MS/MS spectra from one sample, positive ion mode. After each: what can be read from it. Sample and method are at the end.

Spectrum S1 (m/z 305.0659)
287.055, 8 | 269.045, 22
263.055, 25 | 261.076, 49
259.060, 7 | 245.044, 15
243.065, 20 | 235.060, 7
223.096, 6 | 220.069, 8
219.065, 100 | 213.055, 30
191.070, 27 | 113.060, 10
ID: Composition C15H13O7+; not identified further. Estimated probability 1.00. RT 3.5 min.
Peaks:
191.070 C11H11O3+ (loss of C4H2O4)
213.055 C13H9O3+ (loss of C2H4O4)
219.065 C12H11O4+ (loss of C3H2O3)
235.060 C12H11O5+ (loss of C3H2O2)
243.065 C14H11O4+ (loss of CH2O3)
245.044 C13H9O5+ (loss of C2H4O2)
259.060 C14H11O5+ (loss of CH2O2)
261.076 C14H13O5+ (loss of CO2)
263.055 C13H11O6+ (loss of C2H2O)
269.045 C15H9O5+ (loss of 2 H2O)
287.055 C15H11O6+ (loss of H2O)

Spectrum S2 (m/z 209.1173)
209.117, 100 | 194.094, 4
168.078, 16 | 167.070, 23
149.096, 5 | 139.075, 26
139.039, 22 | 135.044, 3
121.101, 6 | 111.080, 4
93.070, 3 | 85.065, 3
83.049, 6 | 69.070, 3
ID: Composition C12H17O3+; not identified further. May be an in-source fragment. Estimated probability 1.00. RT 3.6 min.
Peaks:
69.070 C5H9+ (loss of C7H8O3)
83.049 C5H7O+ (loss of C7H10O2)
85.065 C5H9O+ (loss of C7H8O2)
93.070 C7H9+ (loss of C5H8O3)
111.080 C7H11O+ (loss of C5H6O2)
121.101 C9H13+ (loss of C3H4O3)
135.044 C8H7O2+ (loss of C4H10O)
139.039 C7H7O3+ (loss of C5H10)
139.075 C8H11O2+ (loss of C4H6O)
149.096 C10H13O+ (loss of C2H4O2)
167.070 C9H11O3+ (loss of C3H6)
168.078 C9H12O3+•
194.094 C11H14O3+•
209.117 precursor

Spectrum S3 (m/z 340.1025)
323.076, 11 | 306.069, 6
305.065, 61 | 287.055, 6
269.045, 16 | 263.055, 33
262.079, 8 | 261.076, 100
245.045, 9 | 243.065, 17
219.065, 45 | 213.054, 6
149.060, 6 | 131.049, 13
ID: Composition C15H18NO8+; not identified further. Estimated probability 1.00. RT 3.6 min.
Peaks:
131.049 C9H7O+
149.060 C9H9O2+ (loss of C6H9NO6)
213.054 C13H9O3+ (loss of C2H9NO5)
219.065 C12H11O4+ (loss of C3H7NO4)
243.065 C14H11O4+ (loss of CH7NO4)
245.045 C13H9O5+ (loss of C2H9NO3)
261.076 C14H13O5+ (loss of CH5NO3)
263.055 C13H11O6+ (loss of C2H7NO2)
269.045 C15H9O5+ (loss of H9NO3)
287.055 C15H11O6+ (loss of 2 H2O + NH3)
305.065 C15H13O7+ (loss of H2O + NH3)
323.076 C15H15O8+ (loss of NH3)

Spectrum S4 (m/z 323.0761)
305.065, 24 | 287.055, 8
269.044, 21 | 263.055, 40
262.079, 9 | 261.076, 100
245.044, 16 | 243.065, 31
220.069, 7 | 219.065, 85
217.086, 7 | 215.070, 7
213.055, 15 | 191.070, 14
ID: Likely formula C15H14O8 ([M+H]+, ion C15H15O8+). Estimated probability 0.99. RT 3.6 min.
Peaks:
191.070 C11H11O3+ (loss of C4H4O5)
213.055 C13H9O3+ (loss of C2H6O5)
215.070 C13H11O3+ (loss of C2H4O5)
217.086 C13H13O3+ (loss of C2H2O5)
219.065 C12H11O4+ (loss of C3H4O4)
243.065 C14H11O4+ (loss of CH4O4)
245.044 C13H9O5+ (loss of C2H6O3)
261.076 C14H13O5+ (loss of CH2O3)
263.055 C13H11O6+ (loss of C2H4O2)
269.044 C15H9O5+ (loss of 3 H2O)
287.055 C15H11O6+ (loss of 2 H2O)
305.065 C15H13O7+ (loss of H2O)
Candidates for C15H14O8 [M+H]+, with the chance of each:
COc1cc(O)c(C(=O)O)c(C2=CC(=O)OC2(C)CC(=O)O)c1 0.32
COc1cc(O)c2c(c1)C1(CC(=O)O)OC(=O)CC1(C)OC2=O 0.08
COc1cc(O)c2c(c1)C(=CC(=O)O)C(C)(CC(=O)O)OC2=O 0.06
other 0.54

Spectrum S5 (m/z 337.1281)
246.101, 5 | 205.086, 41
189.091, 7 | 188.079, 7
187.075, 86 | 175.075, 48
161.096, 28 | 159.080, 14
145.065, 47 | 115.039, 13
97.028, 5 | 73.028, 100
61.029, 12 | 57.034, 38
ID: Composition C17H21O7+; not identified further. Estimated probability 1.00. RT 3.6 min.
Peaks:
57.034 C3H5O+
61.029 C2H5O2+
73.028 C3H5O2+
97.028 C5H5O2+
115.039 C5H7O3+
145.065 C10H9O+ (loss of C7H12O6)
159.080 C11H11O+ (loss of C6H10O6)
161.096 C11H13O+ (loss of C6H8O6)
175.075 C11H11O2+ (loss of C6H10O5)
187.075 C12H11O2+ (loss of C5H10O5)
189.091 C12H13O2+ (loss of C5H8O5)
205.086 C12H13O3+ (loss of C5H8O4)

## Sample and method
Organism: Alternaria
Mass spectrometer: Q Exactive
Method: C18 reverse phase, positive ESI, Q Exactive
Extract: ethyl acetate
Time: 3 weeks
Material: fungal culture extract
Study: Chemical and Genetic Fungal Diversity
MassIVE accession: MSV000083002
